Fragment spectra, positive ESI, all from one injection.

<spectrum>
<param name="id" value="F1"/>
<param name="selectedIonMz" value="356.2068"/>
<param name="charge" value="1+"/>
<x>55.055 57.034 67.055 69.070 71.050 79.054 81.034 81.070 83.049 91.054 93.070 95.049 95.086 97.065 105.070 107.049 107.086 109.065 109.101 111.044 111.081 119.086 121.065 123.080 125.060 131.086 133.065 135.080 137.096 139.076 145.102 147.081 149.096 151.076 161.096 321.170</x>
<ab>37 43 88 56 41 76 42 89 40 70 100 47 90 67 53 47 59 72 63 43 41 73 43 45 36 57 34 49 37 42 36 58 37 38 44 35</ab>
<label>"C4H7+" "C3H5O+" "C5H7+" "C5H9+" "C4H7O+" "C6H7+" "C5H5O+" "C6H9+" "C5H7O+" "C7H7+" "C7H9+" "C6H7O+" "C7H11+" "C6H9O+" "C8H9+" "C7H7O+" "C8H11+" "C7H9O+" "C8H13+" "C6H7O2+" "C7H11O+" "C9H11+" "C8H9O+" "C8H11O+" "C7H9O2+" "C10H11+" "C9H9O+" "C9H11O+" "C9H13O+" "C8H11O2+" "C11H13+" "C10H11O+" "C10H13O+" "C9H11O2+" "C11H13O+" "C18H25O5+"</label>
</spectrum>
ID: Tentative composition C18H30NO6+. Estimated probability 0.80. tR 2.7 min.

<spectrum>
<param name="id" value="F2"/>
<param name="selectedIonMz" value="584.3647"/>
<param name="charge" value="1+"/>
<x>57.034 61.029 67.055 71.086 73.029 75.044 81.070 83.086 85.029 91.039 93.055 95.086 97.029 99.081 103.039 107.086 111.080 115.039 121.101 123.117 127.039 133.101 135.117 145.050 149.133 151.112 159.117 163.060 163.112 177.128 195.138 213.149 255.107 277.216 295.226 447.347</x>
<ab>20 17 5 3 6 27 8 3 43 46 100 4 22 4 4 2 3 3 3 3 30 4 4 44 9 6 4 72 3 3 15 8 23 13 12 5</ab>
<label>"C3H5O+" "C2H5O2+" "C5H7+" "" "C3H5O2+" "C3H7O2+" "C6H9+" "" "C4H5O2+" "C3H7O3+" "C3H9O3+" "" "C5H5O2+" "" "" "" "" "" "" "" "C6H7O3+" "" "" "C6H9O4+" "C11H17+" "C10H15O+" "" "C6H11O5+" "" "" "C12H19O2+" "C12H21O3+" "C9H19O8+" "C18H29O2+" "C18H31O3+" ""</label>
</spectrum>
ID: Likely formula C27H50O12 ([M+NH4]+, ion C27H54NO12+). Estimated probability 0.97. tR 2.8 min.

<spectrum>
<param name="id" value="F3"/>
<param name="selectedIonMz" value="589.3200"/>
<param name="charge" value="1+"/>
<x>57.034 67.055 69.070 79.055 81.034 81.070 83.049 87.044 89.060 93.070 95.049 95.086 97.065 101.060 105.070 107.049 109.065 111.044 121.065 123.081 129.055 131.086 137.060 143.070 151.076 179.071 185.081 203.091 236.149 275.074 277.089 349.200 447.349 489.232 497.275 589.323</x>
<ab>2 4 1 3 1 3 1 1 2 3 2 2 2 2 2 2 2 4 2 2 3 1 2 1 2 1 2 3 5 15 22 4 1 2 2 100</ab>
<label>"C3H5O+" "C5H7+" "C5H9+" "C6H7+" "C5H5O+" "C6H9+" "C5H7O+" "C4H7O2+" "C4H9O2+" "C7H9+" "C6H7O+" "C7H11+" "C6H9O+" "C5H9O2+" "C8H9+" "C7H7O+" "C7H9O+" "C6H7O2+" "C8H9O+" "C8H11O+" "C6H9O3+" "C10H11+" "C8H9O2+" "C7H11O3+" "C9H11O2+" "C10H11O3+" "C9H13O4+" "C9H15O5+" "" "C9H16NaO8+" "C9H18NaO8+" "C18H30NaO5+" "" "C21H38NaO11+" "" "C27H50NaO12+ precursor"</label>
</spectrum>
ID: Likely formula C27H50O12 ([M+Na]+, ion C27H50NaO12+). This ion alone may not settle the call. Estimated probability 0.90. tR 2.8 min.

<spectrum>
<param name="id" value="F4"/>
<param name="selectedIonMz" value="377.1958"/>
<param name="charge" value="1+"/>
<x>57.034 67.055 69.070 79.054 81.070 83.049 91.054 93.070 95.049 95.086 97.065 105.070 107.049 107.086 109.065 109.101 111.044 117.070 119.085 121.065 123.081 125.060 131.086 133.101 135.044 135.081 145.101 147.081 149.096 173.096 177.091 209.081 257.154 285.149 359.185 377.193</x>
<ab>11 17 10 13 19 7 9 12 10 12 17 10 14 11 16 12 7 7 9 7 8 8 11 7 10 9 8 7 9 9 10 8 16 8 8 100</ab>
<label>"C3H5O+" "C5H7+" "C5H9+" "C6H7+" "C6H9+" "C5H7O+" "C7H7+" "C7H9+" "C6H7O+" "C7H11+" "C6H9O+" "C8H9+" "C7H7O+" "C8H11+" "C7H9O+" "C8H13+" "C6H7O2+" "C9H9+" "C9H11+" "C8H9O+" "C8H11O+" "C7H9O2+" "C10H11+" "C10H13+" "C8H7O2+" "C9H11O+" "C11H13+" "C10H11O+" "C10H13O+" "C12H13O+" "C11H13O2+" "C11H13O4+" "C17H21O2+" "C18H21O3+" "C21H27O5+" "C21H29O6+ precursor"</label>
</spectrum>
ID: The ion is C21H29O6+. Estimated probability 1.00. tR 2.8 min.

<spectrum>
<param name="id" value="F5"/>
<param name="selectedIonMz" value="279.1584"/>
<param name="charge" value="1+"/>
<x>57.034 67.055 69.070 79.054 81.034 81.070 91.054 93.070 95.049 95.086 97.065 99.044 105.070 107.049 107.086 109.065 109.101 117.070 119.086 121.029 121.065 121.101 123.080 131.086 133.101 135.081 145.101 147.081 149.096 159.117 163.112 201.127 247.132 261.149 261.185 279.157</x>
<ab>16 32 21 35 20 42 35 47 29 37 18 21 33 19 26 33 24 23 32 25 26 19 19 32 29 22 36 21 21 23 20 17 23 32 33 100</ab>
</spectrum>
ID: Unassigned. tR 2.8 min.

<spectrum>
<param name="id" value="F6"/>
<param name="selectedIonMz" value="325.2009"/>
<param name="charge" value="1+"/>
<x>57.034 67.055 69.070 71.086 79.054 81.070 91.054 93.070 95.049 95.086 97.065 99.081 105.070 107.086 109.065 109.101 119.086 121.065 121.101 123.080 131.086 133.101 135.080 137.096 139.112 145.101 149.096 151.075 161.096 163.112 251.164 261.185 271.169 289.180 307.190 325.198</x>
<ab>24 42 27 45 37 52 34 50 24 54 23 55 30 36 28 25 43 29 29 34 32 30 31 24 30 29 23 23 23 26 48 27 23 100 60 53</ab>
<label>"" "C5H7+" "C5H9+" "" "C6H7+" "C6H9+" "C7H7+" "C7H9+" "C6H7O+" "C7H11+" "C6H9O+" "" "C8H9+" "C8H11+" "C7H9O+" "C8H13+" "C9H11+" "C8H9O+" "C9H13+" "C8H11O+" "C10H11+" "C10H13+" "C9H11O+" "C9H13O+" "" "C11H13+" "C10H13O+" "C9H11O2+" "" "C11H15O+" "" "C17H25O2+" "C18H23O2+" "C18H25O3+" "C18H27O4+" "C18H29O5+ precursor"</label>
</spectrum>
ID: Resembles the [M+H-2H2O]+ spectrum of FA 18:2;O3 (m/z 293.2111); the precursor differs by +O2. (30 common, 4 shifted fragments) That gives C18H29O5+. The scaffold is a hypothesis. tR 2.9 min.

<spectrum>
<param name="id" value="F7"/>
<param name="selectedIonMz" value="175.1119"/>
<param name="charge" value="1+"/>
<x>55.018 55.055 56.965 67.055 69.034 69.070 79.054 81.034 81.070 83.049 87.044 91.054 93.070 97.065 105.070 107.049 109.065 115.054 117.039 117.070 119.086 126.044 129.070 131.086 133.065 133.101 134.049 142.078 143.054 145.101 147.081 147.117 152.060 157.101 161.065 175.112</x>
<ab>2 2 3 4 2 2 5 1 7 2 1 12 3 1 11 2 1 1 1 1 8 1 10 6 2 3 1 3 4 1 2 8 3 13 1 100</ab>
<label>"C3H3O+" "C4H7+" "" "C5H7+" "C4H5O+" "C5H9+" "C6H7+" "C5H5O+" "C6H9+" "C5H7O+" "" "C7H7+" "C7H9+" "C6H9O+" "C8H9+" "C7H7O+" "C7H9O+" "C9H7+" "" "C9H9+" "C9H11+" "" "C10H9+" "C10H11+" "C9H9O+" "C10H13+" "" "C11H10+•" "" "C11H13+" "C10H11O+" "C11H15+" "" "C12H13+" "" "C12H15O+ precursor"</label>
</spectrum>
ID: The ion is C12H15O+. Estimated probability 1.00. tR 2.9 min.

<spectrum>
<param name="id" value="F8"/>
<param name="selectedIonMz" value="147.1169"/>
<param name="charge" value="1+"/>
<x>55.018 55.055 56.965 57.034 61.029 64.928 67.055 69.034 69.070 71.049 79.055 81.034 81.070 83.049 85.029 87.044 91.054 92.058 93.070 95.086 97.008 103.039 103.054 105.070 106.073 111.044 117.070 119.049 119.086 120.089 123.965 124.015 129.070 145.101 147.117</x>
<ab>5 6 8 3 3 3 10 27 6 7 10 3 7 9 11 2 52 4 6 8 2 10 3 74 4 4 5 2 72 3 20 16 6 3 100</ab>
<label>"" "C4H7+" "" "" "" "" "C5H7+" "" "C5H9+" "" "C6H7+" "" "C6H9+" "" "" "" "C7H7+" "" "C7H9+" "C7H11+" "" "" "" "C8H9+" "" "" "C9H9+" "" "C9H11+" "" "" "" "" "" "C11H15+ precursor"</label>
</spectrum>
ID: The ion is C11H15+. Estimated probability 1.00. tR 2.9 min.

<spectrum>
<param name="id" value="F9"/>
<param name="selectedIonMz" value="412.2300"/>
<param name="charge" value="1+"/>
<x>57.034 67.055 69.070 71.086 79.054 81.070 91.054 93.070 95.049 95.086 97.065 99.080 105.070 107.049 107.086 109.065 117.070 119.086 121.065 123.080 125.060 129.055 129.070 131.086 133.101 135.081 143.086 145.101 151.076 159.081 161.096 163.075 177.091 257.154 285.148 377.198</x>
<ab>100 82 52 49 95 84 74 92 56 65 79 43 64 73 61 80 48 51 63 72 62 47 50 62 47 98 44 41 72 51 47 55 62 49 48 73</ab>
<label>"C3H5O+" "C5H7+" "C5H9+" "C5H11+" "C6H7+" "C6H9+" "C7H7+" "C7H9+" "C6H7O+" "C7H11+" "C6H9O+" "C6H11O+" "C8H9+" "C7H7O+" "C8H11+" "C7H9O+" "C9H9+" "C9H11+" "C8H9O+" "C8H11O+" "C7H9O2+" "C6H9O3+" "C10H9+" "C10H11+" "C10H13+" "C9H11O+" "C11H11+" "C11H13+" "C9H11O2+" "C11H11O+" "C11H13O+" "C10H11O2+" "C11H13O2+" "" "C18H21O3+" "C21H29O6+"</label>
</spectrum>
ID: Likely formula C21H30O7 ([M+NH4]+, ion C21H34NO7+). Estimated probability 0.92. tR 2.9 min.

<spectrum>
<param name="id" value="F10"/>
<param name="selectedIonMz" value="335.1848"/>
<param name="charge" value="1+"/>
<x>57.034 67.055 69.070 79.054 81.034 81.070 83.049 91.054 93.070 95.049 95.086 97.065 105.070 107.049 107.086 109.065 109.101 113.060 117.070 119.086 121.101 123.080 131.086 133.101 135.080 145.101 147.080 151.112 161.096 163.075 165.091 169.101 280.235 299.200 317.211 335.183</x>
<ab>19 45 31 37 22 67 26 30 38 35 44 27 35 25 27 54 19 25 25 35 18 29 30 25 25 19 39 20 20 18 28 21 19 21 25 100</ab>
<label>"C3H5O+" "C5H7+" "C5H9+" "C6H7+" "C5H5O+" "C6H9+" "C5H7O+" "C7H7+" "C7H9+" "C6H7O+" "C7H11+" "C6H9O+" "C8H9+" "C7H7O+" "C8H11+" "C7H9O+" "C8H13+" "C6H9O2+" "C9H9+" "C9H11+" "C9H13+" "C8H11O+" "C10H11+" "C10H13+" "C9H11O+" "C11H13+" "C10H11O+" "C10H15O+" "C11H13O+" "C10H11O2+" "C10H13O2+" "C13H13+" "" "" "" "C19H27O5+ precursor"</label>
</spectrum>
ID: Likely formula C19H26O5 ([M+H]+, ion C19H27O5+). Estimated probability 0.72. tR 3.0 min.

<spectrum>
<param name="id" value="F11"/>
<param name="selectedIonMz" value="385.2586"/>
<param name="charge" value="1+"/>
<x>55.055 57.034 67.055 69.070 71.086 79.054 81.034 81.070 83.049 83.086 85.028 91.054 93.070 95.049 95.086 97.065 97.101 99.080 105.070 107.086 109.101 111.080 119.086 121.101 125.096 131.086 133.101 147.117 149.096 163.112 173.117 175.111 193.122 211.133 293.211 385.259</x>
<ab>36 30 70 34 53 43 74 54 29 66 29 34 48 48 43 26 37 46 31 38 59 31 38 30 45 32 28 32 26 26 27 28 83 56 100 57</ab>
<label>"C4H7+" "C3H5O+" "C5H7+" "C5H9+" "C5H11+" "C6H7+" "C5H5O+" "C6H9+" "C5H7O+" "C6H11+" "C4H5O2+" "C7H7+" "C7H9+" "C6H7O+" "C7H11+" "C6H9O+" "C7H13+" "C6H11O+" "C8H9+" "C8H11+" "C8H13+" "C7H11O+" "C9H11+" "C9H13+" "C8H13O+" "C10H11+" "C10H13+" "C11H15+" "C10H13O+" "C11H15O+" "C9H17O3+" "C12H15O+" "C12H17O2+" "C12H19O3+" "C18H29O3+" "C21H37O6+ precursor"</label>
</spectrum>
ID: The ion is C21H37O6+. Estimated probability 0.98. tR 3.0 min.

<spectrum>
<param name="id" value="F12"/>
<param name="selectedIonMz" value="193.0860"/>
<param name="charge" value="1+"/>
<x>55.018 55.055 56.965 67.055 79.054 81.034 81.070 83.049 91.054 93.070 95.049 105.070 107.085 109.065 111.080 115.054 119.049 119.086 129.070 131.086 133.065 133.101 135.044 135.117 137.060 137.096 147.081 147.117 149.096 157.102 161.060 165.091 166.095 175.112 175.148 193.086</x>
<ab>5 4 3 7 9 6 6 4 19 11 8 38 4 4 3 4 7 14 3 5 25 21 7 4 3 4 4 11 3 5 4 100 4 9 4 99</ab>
<label>"C3H3O+" "" "" "C5H7+" "C6H7+" "C5H5O+" "C6H9+" "" "C7H7+" "C7H9+" "C6H7O+" "C8H9+" "" "C7H9O+" "" "C9H7+" "C8H7O+" "C9H11+" "" "C10H11+" "C9H9O+" "" "C8H7O2+" "" "" "" "" "" "" "" "C10H9O2+" "C10H13O2+" "" "" "" "C11H13O3+ precursor"</label>
</spectrum>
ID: The ion is C11H13O3+. Estimated probability 1.00. tR 3.0 min.

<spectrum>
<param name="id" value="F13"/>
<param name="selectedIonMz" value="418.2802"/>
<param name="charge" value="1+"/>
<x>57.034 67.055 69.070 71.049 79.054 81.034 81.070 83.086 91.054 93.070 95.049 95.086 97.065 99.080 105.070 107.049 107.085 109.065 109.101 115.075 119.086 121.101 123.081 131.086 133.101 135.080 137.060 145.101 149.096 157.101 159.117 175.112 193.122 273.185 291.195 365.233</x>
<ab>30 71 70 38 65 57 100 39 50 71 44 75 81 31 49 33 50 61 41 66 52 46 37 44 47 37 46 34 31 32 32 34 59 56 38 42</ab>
<label>"C3H5O+" "C5H7+" "C5H9+" "C4H7O+" "C6H7+" "C5H5O+" "C6H9+" "C6H11+" "C7H7+" "C7H9+" "C6H7O+" "C7H11+" "C6H9O+" "C6H11O+" "C8H9+" "C7H7O+" "C8H11+" "C7H9O+" "C8H13+" "C6H11O2+" "C9H11+" "C9H13+" "C8H11O+" "C10H11+" "C10H13+" "C9H11O+" "C8H9O2+" "C11H13+" "C10H13O+" "C12H13+" "C12H15+" "C12H15O+" "C12H17O2+" "C18H25O2+" "C18H27O3+" "C21H33O5+"</label>
</spectrum>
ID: The ion is C21H40NO7+. Estimated probability 0.99. tR 3.1 min.

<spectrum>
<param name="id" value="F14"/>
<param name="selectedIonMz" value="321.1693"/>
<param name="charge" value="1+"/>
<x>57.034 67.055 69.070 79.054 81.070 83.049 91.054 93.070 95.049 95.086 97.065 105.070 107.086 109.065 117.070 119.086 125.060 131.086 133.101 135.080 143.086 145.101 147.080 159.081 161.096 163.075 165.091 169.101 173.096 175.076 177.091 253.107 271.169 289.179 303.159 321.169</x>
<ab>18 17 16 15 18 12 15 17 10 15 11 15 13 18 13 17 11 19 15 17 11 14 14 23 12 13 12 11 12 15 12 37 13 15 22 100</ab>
<label>"C3H5O+" "C5H7+" "C5H9+" "C6H7+" "C6H9+" "C5H7O+" "C7H7+" "C7H9+" "C6H7O+" "C7H11+" "C6H9O+" "C8H9+" "C8H11+" "C7H9O+" "C9H9+" "C9H11+" "C7H9O2+" "C10H11+" "C10H13+" "C9H11O+" "C11H11+" "C11H13+" "C10H11O+" "C11H11O+" "C11H13O+" "C10H11O2+" "C10H13O2+" "C13H13+" "C12H13O+" "C11H11O2+" "C11H13O2+" "C13H17O5+" "" "" "C18H23O4+" "C18H25O5+ precursor"</label>
</spectrum>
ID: The ion is C18H25O5+. Estimated probability 0.95. tR 3.1 min.

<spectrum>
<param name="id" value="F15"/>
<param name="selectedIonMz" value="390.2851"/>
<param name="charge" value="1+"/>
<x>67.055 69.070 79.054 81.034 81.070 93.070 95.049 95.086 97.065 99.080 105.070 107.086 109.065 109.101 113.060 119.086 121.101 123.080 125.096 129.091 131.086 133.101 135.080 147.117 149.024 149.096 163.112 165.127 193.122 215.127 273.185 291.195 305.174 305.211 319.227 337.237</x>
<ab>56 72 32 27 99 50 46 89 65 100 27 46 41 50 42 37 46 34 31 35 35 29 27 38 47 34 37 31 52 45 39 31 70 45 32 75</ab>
<label>"C5H7+" "C5H9+" "C6H7+" "C5H5O+" "C6H9+" "C7H9+" "C6H7O+" "C7H11+" "C6H9O+" "C6H11O+" "C8H9+" "C8H11+" "C7H9O+" "C8H13+" "C6H9O2+" "C9H11+" "C9H13+" "C8H11O+" "C8H13O+" "C7H13O2+" "C10H11+" "C10H13+" "C9H11O+" "C11H15+" "C8H5O3+" "C10H13O+" "C11H15O+" "C11H17O+" "C12H17O2+" "C11H19O4+" "C18H25O2+" "C18H27O3+" "" "C19H29O3+" "C20H31O3+" "C20H33O4+"</label>
</spectrum>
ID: The ion is C20H40NO6+. This ion alone may not settle the call. Estimated probability 0.94. tR 3.3 min.

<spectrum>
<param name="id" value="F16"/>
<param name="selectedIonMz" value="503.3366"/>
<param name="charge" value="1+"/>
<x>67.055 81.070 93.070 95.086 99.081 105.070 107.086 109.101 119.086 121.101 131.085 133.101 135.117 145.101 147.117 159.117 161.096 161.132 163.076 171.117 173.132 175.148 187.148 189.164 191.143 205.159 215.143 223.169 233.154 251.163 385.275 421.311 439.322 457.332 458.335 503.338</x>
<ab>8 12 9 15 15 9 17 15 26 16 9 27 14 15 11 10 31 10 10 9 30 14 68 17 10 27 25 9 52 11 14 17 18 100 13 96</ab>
<label>"C5H7+" "C6H9+" "C7H9+" "C7H11+" "C6H11O+" "C8H9+" "C8H11+" "C8H13+" "C9H11+" "C9H13+" "C10H11+" "C10H13+" "C10H15+" "C11H13+" "C11H15+" "C12H15+" "C11H13O+" "C12H17+" "C10H11O2+" "C13H15+" "C13H17+" "C13H19+" "C14H19+" "C14H21+" "C13H19O+" "C14H21O+" "C15H19O+" "C14H23O2+" "C15H21O2+" "" "C25H37O3+" "C29H41O2+" "C29H43O3+" "C29H45O4+" "" "C30H47O6+ precursor"</label>
</spectrum>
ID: Likely formula C30H46O6 ([M+H]+, ion C30H47O6+). Likely class: Prenol lipids. Estimated probability 0.95. tR 3.3 min.

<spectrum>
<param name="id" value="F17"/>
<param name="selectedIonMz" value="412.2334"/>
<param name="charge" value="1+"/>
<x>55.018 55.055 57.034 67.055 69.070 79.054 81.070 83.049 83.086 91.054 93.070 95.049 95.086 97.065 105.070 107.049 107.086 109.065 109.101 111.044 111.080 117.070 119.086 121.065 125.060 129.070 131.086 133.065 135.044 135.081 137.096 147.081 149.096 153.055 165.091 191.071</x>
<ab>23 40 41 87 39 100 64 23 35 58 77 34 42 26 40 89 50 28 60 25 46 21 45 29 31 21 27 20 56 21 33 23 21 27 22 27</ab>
<label>"C3H3O+" "C4H7+" "C3H5O+" "C5H7+" "C5H9+" "C6H7+" "C6H9+" "C5H7O+" "C6H11+" "C7H7+" "C7H9+" "C6H7O+" "C7H11+" "C6H9O+" "C8H9+" "C7H7O+" "C8H11+" "C7H9O+" "C8H13+" "C6H7O2+" "C7H11O+" "C9H9+" "C9H11+" "C8H9O+" "C7H9O2+" "C10H9+" "C10H11+" "C9H9O+" "C8H7O2+" "C9H11O+" "C9H13O+" "C10H11O+" "C10H13O+" "C8H9O3+" "C10H13O2+" "C11H11O3+"</label>
</spectrum>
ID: Likely formula C21H30O7 ([M+NH4]+, ion C21H34NO7+). Estimated probability 0.92. tR 3.3 min.

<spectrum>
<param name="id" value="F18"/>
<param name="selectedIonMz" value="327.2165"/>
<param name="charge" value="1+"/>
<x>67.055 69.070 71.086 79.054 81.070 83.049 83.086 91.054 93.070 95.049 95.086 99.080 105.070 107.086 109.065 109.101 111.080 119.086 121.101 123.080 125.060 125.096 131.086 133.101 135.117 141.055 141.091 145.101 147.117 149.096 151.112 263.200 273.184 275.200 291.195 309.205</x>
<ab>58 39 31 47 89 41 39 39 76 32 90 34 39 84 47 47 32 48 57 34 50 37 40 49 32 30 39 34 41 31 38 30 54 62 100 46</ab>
<label>"C5H7+" "C5H9+" "" "C6H7+" "C6H9+" "C5H7O+" "C6H11+" "C7H7+" "C7H9+" "C6H7O+" "C7H11+" "" "C8H9+" "C8H11+" "C7H9O+" "C8H13+" "C7H11O+" "C9H11+" "C9H13+" "C8H11O+" "C7H9O2+" "C8H13O+" "C10H11+" "C10H13+" "C10H15+" "C7H9O3+" "C8H13O2+" "C11H13+" "C11H15+" "C10H13O+" "C10H15O+" "" "" "" "" "C18H29O4+"</label>
</spectrum>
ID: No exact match. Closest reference: FA 18:3;O2 ([M+H-H2O]+ 293.2111), shifted by +34.0055 (+H2O2). (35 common, 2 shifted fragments) Ion formula C18H31O5+. Reads as two hydroxyls across a double bond. The link is tentative. tR 3.5 min.

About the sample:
Source given for the study: environmental samples
Instrument: Q Exactive
Preparation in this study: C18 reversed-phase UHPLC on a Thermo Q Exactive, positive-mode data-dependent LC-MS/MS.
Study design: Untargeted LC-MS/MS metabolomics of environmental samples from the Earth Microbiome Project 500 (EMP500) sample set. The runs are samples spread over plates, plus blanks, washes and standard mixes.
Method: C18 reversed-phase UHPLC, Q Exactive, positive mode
Dataset: EMP 500 Metabolomics
